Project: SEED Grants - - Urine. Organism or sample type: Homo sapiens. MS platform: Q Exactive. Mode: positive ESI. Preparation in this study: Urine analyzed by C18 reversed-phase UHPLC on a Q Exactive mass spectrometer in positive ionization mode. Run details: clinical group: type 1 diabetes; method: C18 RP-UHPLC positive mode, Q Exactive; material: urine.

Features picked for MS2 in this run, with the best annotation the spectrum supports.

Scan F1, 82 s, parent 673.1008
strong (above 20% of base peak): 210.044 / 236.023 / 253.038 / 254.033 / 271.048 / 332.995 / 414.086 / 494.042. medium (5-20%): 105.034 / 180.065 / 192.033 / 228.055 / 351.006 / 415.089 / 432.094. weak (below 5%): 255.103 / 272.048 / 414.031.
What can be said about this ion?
No annotation.

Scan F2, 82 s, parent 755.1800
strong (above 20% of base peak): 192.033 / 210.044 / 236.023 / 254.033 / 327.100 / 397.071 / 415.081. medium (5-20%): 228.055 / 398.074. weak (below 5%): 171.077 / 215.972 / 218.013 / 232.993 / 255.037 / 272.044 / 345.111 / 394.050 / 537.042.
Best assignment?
Unassigned.

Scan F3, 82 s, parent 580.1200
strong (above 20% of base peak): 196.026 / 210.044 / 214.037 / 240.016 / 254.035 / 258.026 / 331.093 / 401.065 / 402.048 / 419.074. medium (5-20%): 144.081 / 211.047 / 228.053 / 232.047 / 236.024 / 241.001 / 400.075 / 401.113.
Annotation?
Unknown.

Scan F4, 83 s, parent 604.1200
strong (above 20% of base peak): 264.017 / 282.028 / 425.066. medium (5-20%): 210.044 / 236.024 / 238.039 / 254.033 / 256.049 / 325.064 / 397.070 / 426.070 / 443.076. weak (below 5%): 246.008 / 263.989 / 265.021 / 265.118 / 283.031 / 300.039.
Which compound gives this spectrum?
Unassigned.

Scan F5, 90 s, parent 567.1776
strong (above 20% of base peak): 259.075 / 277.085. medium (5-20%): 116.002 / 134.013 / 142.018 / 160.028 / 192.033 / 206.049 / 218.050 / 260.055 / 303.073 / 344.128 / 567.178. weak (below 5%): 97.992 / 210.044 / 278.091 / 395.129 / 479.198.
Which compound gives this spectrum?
No annotation.
